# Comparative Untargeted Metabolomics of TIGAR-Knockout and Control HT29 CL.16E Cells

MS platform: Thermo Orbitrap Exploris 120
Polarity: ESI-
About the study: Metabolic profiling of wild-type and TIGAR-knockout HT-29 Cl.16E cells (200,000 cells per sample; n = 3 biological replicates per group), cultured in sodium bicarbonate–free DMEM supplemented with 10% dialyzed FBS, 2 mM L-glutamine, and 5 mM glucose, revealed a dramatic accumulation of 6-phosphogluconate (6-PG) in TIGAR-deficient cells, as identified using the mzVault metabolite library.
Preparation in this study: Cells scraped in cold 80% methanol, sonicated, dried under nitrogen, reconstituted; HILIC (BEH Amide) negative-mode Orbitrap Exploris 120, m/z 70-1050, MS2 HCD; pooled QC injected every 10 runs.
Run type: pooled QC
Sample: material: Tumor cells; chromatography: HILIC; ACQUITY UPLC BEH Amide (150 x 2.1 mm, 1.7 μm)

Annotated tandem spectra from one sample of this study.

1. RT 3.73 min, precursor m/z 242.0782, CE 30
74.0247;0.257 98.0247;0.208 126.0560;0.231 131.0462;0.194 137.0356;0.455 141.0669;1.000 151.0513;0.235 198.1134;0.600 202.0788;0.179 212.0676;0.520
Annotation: Composition C9H12N3O5-; not identified further. This ion alone may not settle the call. Estimated probability 0.97.

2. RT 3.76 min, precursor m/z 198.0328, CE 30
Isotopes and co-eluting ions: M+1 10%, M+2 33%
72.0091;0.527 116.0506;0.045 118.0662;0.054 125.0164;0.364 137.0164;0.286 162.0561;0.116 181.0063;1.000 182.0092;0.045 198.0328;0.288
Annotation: Composition C9H9ClNO2-; not identified further. Class: Carboxylic acids and derivatives. Estimated probability 1.00.

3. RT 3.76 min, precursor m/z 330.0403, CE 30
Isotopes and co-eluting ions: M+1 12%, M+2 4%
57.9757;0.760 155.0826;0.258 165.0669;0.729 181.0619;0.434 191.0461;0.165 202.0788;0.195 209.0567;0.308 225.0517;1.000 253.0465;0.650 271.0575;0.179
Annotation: Peaks explained: 225.0517 C9H9N2O5-, 165.0669 C8H9N2O2-, 57.9757 CNS-. C11H12N3O7S-; most likely C11H13N3O7S as [M-H]-. No structure assigned. Estimated probability 0.92.

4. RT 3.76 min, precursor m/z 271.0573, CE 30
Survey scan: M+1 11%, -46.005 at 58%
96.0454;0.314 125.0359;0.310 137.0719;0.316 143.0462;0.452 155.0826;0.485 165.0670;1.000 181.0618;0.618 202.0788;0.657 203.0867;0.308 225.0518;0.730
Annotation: Composition C10H11N2O7-; not identified further. Estimated probability 0.94.

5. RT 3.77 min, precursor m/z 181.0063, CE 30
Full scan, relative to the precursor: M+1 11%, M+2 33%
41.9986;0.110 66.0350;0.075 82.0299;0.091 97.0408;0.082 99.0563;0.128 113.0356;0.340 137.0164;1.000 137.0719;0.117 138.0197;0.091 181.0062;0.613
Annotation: C9H6ClO2-; most likely C9H7ClO2 as [M-H]-. No structure assigned. Estimated probability 0.96.
Possible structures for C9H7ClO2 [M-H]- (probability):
4-chlorocinnamic acid, O=C(O)C=Cc1ccc(Cl)cc1, p=36%
3-(2-chlorophenyl)prop-2-enoic acid, O=C(O)C=Cc1ccccc1Cl, p=5%
other, p=59%

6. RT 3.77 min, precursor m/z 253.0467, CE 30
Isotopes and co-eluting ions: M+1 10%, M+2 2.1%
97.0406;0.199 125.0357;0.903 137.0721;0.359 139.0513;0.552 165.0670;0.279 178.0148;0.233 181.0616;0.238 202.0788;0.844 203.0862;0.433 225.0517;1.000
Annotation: Assigned ions: 225.0517 C9H9N2O5-, 181.0616 C8H9N2O3-, 165.0670 C8H9N2O2-, 139.0513 C6H7N2O2-, 137.0721 C7H9N2O-, 125.0357 C5H5N2O2-. C10H9N2O6-; most likely C10H10N2O6 as [M-H]-. No structure assigned. Class: Carboxylic acids and derivatives. Estimated probability 0.98.

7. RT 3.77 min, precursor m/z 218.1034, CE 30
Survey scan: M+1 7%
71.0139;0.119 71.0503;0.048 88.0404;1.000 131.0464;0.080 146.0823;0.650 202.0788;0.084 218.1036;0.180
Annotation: Assigned ions: 146.0823 C6H12NO3-, 88.0404 C3H6NO2-. Putatively pantothenic acid (C9H17NO5, [M-H]-): C(CNC(=O)C(O)C(C)(C)CO)C(=O)O. Compound class: Organooxygen compounds.

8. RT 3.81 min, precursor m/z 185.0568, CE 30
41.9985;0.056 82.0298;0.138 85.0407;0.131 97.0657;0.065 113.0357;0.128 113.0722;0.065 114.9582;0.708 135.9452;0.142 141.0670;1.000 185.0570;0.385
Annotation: C7H9N2O4-; most likely C7H10N2O4 as [M-H]-. No structure assigned. Estimated probability 0.95.

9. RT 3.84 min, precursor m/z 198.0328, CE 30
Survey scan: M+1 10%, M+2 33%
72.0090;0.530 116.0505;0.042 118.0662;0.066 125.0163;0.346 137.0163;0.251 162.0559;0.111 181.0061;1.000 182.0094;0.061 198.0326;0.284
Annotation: Fragment formulas: 181.0061 C9H6ClO2-, 72.0090 C2H2NO2-. Composition C9H9ClNO2-; not identified further. Estimated probability 1.00.

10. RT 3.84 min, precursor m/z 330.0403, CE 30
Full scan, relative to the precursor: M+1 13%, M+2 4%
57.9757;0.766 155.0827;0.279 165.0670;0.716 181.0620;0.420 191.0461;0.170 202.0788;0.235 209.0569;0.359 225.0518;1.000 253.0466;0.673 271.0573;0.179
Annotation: C11H12N3O7S-; most likely C11H13N3O7S as [M-H]-. No structure assigned. Estimated probability 0.92.

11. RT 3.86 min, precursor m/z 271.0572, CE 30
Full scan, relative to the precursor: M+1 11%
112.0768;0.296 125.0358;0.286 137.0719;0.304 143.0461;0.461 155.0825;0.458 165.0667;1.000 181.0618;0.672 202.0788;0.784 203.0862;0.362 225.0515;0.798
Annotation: Assigned ions: 225.0515 C9H9N2O5-, 165.0667 C8H9N2O2-. Composition C10H11N2O7-; not identified further. Class: Carboxylic acids and derivatives. Estimated probability 0.94.

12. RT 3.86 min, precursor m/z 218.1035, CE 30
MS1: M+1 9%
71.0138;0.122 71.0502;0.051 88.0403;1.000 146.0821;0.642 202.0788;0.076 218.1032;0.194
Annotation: pantothenic acid, C9H17NO5, [M-H]-, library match (level 2). SMILES C(O)C(C)(C)C(O)C(=O)NCCC(=O)O. Belongs to Organic oxygen compounds / Organooxygen compounds.

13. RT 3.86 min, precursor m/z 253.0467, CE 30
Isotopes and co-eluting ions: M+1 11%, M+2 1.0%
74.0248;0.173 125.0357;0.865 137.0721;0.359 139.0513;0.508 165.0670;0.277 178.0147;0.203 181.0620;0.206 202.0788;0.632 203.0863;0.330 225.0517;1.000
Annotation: Assigned ions: 225.0517 C9H9N2O5-, 139.0513 C6H7N2O2-, 137.0721 C7H9N2O-, 125.0357 C5H5N2O2-. C10H9N2O6-; most likely C10H10N2O6 as [M-H]-. No structure assigned. Class: Carboxylic acids and derivatives. Estimated probability 0.98.

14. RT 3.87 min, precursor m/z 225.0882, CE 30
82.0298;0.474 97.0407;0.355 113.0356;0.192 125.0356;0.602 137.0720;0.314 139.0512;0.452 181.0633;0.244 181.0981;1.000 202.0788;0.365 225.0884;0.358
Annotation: C10H13N2O4-; most likely C10H14N2O4 as [M-H]-. No structure assigned. Estimated probability 0.98.

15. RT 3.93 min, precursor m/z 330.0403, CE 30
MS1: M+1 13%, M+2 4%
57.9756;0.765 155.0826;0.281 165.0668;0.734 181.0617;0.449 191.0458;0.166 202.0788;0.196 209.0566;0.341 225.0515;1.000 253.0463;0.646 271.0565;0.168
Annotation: C11H12N3O7S-; most likely C11H13N3O7S as [M-H]-. No structure assigned. Estimated probability 0.92.

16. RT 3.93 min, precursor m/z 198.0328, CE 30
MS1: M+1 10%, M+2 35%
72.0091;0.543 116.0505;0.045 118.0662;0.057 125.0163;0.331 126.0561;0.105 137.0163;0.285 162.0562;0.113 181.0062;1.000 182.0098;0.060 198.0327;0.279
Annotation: Composition C9H9ClNO2-; not identified further. Class: Carboxylic acids and derivatives. Estimated probability 1.00.

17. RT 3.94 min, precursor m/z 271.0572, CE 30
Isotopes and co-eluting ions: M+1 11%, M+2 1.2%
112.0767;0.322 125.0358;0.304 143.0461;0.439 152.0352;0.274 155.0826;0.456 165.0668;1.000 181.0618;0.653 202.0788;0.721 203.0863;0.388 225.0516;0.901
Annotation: Fragments: 225.0516 C9H9N2O5-, 181.0618 C8H9N2O3-, 165.0668 C8H9N2O2-. Composition C10H11N2O7-; not identified further. Class: Carboxylic acids and derivatives. Estimated probability 0.94. May be an in-source fragment of 15.

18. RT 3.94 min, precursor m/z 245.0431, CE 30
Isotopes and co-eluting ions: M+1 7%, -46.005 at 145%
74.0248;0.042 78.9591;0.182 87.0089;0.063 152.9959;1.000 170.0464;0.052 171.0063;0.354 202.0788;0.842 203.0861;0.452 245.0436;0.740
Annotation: Composition C6H14O8P-; not identified further. Estimated probability 0.99.

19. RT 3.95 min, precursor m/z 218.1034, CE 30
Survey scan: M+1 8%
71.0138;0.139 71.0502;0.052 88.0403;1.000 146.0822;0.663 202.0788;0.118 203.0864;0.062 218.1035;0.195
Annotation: Main product ions: 146.0822 C6H12NO3-, 88.0403 C3H6NO2-, 71.0502 C4H7O-, 71.0138 C3H3O2-. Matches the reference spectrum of pantothenic acid. Formula C9H17NO5, ion [M-H]-, structure CC(C)(CO)C(O)C(=O)NCCC(=O)O. Class: Organooxygen compounds.

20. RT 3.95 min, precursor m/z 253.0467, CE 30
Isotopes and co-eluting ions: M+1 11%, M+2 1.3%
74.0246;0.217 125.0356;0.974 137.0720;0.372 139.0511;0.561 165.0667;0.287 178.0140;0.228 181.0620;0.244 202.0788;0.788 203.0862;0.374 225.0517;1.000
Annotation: C10H9N2O6-; most likely C10H10N2O6 as [M-H]-. No structure assigned. Class: Carboxylic acids and derivatives. Estimated probability 0.98.
